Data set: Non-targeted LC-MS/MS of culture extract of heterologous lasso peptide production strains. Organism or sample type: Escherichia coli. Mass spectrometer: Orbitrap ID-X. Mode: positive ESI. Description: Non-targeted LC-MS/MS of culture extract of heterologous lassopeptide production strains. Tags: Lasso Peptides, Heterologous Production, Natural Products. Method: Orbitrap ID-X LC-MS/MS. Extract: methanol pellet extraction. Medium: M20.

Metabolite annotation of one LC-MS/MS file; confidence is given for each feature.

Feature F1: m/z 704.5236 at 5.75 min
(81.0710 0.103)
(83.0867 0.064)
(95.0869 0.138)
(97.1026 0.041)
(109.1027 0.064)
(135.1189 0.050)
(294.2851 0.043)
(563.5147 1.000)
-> The ion is C38H75NO8P+.
Annotated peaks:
- m/z 563.5147 C33H72O4P+

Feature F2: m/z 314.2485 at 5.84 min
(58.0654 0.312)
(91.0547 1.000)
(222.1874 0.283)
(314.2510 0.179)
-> The ion is C21H32NO+.
Annotated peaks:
- m/z 58.0654 C3H8N+
- m/z 91.0547 C7H7+
- m/z 314.2510 precursor

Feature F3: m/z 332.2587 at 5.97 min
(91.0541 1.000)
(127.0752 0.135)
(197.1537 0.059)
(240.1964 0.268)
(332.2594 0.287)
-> The ion is C21H34NO2+.
Annotated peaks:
- m/z 91.0541 C7H7+
- m/z 127.0752 C7H11O2+
- m/z 197.1537 C12H21O2+
- m/z 240.1964 C14H26NO2+
- m/z 332.2594 precursor

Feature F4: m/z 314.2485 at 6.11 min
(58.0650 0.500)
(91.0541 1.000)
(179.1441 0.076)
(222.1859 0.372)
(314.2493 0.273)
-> The ion is C21H32NO+.
Annotated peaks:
- m/z 58.0650 C3H8N+
- m/z 91.0541 C7H7+
- m/z 222.1859 C14H24NO+
- m/z 314.2493 precursor

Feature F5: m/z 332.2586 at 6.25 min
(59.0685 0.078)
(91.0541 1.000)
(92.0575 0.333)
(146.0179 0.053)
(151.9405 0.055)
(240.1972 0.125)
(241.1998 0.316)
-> The ion is C21H34NO2+.
Annotated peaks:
- m/z 91.0541 C7H7+

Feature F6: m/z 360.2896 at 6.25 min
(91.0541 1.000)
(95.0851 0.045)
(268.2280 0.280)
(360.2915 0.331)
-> The ion is C23H38NO2+.
Annotated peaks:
- m/z 91.0541 C7H7+
- m/z 95.0851 C7H11+
- m/z 360.2915 precursor

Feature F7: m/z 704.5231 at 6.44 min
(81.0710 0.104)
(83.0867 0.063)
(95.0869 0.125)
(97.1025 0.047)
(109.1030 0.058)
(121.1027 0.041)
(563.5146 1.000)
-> The ion is C38H75NO8P+.
Annotated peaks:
- m/z 563.5146 C33H72O4P+

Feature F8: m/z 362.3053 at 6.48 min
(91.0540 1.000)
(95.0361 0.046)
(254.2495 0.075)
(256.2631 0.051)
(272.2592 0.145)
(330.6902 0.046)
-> The ion is C23H40NO2+.
Chance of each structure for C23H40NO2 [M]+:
- 0.25 C[N+](C)(CCCCCCCCCCCCCC(=O)O)Cc1ccccc1
- 0.75 none of these
Annotated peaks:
- m/z 91.0540 C7H7+
- m/z 256.2631 C16H34NO+
- m/z 272.2592 C16H34NO2+

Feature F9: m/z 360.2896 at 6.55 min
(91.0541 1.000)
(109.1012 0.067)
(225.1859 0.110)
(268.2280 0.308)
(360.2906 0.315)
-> The ion is C23H38NO2+.
Annotated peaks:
- m/z 91.0541 C7H7+
- m/z 109.1012 C8H13+
- m/z 360.2906 precursor

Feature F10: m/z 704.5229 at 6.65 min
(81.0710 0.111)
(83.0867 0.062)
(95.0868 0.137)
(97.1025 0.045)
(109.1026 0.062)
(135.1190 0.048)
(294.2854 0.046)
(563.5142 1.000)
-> The ion is C38H75NO8P+. Likely class: Glycerophospholipids.
Annotated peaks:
- m/z 563.5142 C33H72O4P+

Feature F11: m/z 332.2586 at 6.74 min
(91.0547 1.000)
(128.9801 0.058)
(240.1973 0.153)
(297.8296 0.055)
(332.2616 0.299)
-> The ion is C21H34NO2+.
Annotated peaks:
- m/z 91.0547 C7H7+
- m/z 332.2616 precursor

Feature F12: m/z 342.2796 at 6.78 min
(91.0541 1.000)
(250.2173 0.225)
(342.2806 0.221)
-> The ion is C23H36NO+.
Annotated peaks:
- m/z 91.0541 C7H7+
- m/z 250.2173 C16H28NO+
- m/z 342.2806 precursor

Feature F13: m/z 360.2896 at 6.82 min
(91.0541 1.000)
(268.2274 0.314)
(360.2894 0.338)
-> The ion is C23H38NO2+.
Annotated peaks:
- m/z 91.0541 C7H7+
- m/z 268.2274 C16H30NO2+
- m/z 360.2894 precursor

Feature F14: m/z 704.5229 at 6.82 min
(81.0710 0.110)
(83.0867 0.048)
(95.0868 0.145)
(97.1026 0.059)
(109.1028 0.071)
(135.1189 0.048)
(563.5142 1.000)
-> The ion is C38H75NO8P+. Likely class: Glycerophospholipids.
Annotated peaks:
- m/z 563.5142 C33H72O4P+

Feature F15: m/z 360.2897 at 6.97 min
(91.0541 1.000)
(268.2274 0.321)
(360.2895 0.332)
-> The ion is C23H38NO2+.
Annotated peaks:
- m/z 91.0541 C7H7+
- m/z 268.2274 C16H30NO2+
- m/z 360.2895 precursor

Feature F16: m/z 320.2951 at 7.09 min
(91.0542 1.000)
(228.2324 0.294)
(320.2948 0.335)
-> The ion is C21H38NO+.
Chance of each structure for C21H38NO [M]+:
- 0.18 benzyl-(2-hydroxydodecyl)-dimethylazanium, CCCCCCCCCCC(O)C[N+](C)(C)Cc1ccccc1
- 0.12 benzyl-(12-hydroxydodecyl)-dimethylazanium, C[N+](C)(CCCCCCCCCCCCO)Cc1ccccc1
- 0.05 benzyl-(11-hydroxydodecyl)-dimethylazanium, CC(O)CCCCCCCCCC[N+](C)(C)Cc1ccccc1
- 0.65 none of these
Annotated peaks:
- m/z 91.0542 C7H7+
- m/z 228.2324 C14H30NO+
- m/z 320.2948 precursor

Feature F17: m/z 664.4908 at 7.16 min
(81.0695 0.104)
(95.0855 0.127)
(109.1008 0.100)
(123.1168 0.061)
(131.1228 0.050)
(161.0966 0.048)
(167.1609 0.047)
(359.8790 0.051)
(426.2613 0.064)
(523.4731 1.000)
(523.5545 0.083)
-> Fragments are those of a phosphatidylethanolamine. Mass fits PE 30:0, C35H70NO8P, as [M+H]+.
Annotated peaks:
- m/z 81.0695 C6H9+
- m/z 95.0855 C7H11+
- m/z 109.1008 C8H13+
- m/z 123.1168 C9H15+
- m/z 161.0966 C11H13O+
- m/z 426.2613 C19H41NO7P+
- m/z 523.4731 C33H63O4+

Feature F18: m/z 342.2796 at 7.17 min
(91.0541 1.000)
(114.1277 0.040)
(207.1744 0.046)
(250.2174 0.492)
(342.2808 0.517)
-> The ion is C23H36NO+.
Annotated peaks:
- m/z 91.0541 C7H7+
- m/z 114.1277 C7H16N+
- m/z 207.1744 C14H23O+
- m/z 342.2808 precursor

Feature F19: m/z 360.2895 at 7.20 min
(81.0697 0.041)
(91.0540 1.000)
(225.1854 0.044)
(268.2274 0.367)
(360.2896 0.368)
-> The ion is C23H38NO2+.
Annotated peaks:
- m/z 81.0697 C6H9+
- m/z 91.0540 C7H7+
- m/z 225.1854 C14H25O2+
- m/z 268.2274 C16H30NO2+
- m/z 360.2896 precursor

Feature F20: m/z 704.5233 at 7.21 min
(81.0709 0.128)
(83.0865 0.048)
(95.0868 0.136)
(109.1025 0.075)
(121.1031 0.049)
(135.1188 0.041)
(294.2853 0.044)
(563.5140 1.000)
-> The ion is C38H75NO8P+.
Annotated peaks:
- m/z 563.5140 C33H72O4P+

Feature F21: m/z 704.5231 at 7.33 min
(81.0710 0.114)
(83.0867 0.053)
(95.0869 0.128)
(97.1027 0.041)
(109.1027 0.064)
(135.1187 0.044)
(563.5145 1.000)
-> The ion is C38H75NO8P+. Likely class: Glycerophospholipids.
Annotated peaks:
- m/z 563.5145 C33H72O4P+

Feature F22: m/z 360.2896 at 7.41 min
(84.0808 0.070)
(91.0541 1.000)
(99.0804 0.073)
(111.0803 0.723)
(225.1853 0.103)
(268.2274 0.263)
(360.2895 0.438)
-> The ion is C23H38NO2+. Likely class: Benzene and substituted derivatives.
Annotated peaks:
- m/z 84.0808 C5H10N+
- m/z 91.0541 C7H7+
- m/z 99.0804 C6H11O+
- m/z 111.0803 C7H11O+
- m/z 225.1853 C14H25O2+
- m/z 268.2274 C16H30NO2+
- m/z 360.2895 precursor

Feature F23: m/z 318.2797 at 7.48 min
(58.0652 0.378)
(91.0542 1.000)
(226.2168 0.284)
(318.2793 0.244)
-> C21H36NO+; most likely C21H36NO as [M]+. No structure assigned.
Chance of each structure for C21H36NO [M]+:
- 0.23 CC(=O)CCCCCCCCCC[N+](C)(C)Cc1ccccc1 (in silico)
- 0.77 none of these
Annotated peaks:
- m/z 58.0652 C3H8N+
- m/z 91.0542 C7H7+
- m/z 226.2168 C14H28NO+
- m/z 318.2793 precursor

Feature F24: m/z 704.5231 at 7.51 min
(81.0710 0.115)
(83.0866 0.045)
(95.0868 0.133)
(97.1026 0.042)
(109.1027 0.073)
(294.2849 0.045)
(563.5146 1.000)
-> The ion is C38H75NO8P+.
Annotated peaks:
- m/z 563.5146 C33H72O4P+

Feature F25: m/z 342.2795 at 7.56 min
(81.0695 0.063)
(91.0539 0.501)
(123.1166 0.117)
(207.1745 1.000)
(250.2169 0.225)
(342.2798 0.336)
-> The ion is C23H36NO+.
Annotated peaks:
- m/z 81.0695 C6H9+
- m/z 91.0539 C7H7+
- m/z 123.1166 C9H15+
- m/z 207.1745 C14H23O+
- m/z 250.2169 C16H28NO+
- m/z 342.2798 precursor

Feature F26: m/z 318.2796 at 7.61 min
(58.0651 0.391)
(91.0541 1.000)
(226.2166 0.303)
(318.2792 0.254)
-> C21H36NO+; most likely C21H36NO as [M]+. No structure assigned. Likely class: Benzene and substituted derivatives.
Chance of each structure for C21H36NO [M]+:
- 0.23 CC(=O)CCCCCCCCCC[N+](C)(C)Cc1ccccc1 (in silico)
- 0.77 none of these
Annotated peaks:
- m/z 58.0651 C3H8N+
- m/z 91.0541 C7H7+
- m/z 226.2166 C14H28NO+
- m/z 318.2792 precursor

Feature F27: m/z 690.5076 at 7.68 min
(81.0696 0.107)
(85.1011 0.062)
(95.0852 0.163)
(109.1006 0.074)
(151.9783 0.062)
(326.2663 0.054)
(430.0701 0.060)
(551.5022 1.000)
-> The ion is C37H73NO8P+.
Annotated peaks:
- m/z 81.0696 C6H9+
- m/z 85.1011 C6H13+
- m/z 95.0852 C7H11+
- m/z 109.1006 C8H13+
- m/z 551.5022 C35H67O4+

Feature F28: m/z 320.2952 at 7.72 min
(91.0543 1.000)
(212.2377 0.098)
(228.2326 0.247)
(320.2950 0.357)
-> The ion is C21H38NO+.
Annotated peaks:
- m/z 91.0543 C7H7+
- m/z 212.2377 C14H30N+
- m/z 228.2326 C14H30NO+
- m/z 320.2950 precursor

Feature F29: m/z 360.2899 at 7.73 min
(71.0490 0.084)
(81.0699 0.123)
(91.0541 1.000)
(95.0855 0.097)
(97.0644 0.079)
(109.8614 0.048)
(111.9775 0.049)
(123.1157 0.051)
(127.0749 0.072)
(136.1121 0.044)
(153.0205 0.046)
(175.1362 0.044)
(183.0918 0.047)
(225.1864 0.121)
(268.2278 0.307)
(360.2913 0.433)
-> The ion is C23H38NO2+.
Annotated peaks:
- m/z 71.0490 C4H7O+
- m/z 81.0699 C6H9+
- m/z 91.0541 C7H7+
- m/z 95.0855 C7H11+
- m/z 97.0644 C6H9O+
- m/z 123.1157 C9H15+
- m/z 127.0749 C7H11O2+
- m/z 136.1121 C9H14N+
- m/z 268.2278 C16H30NO2+
- m/z 360.2913 precursor
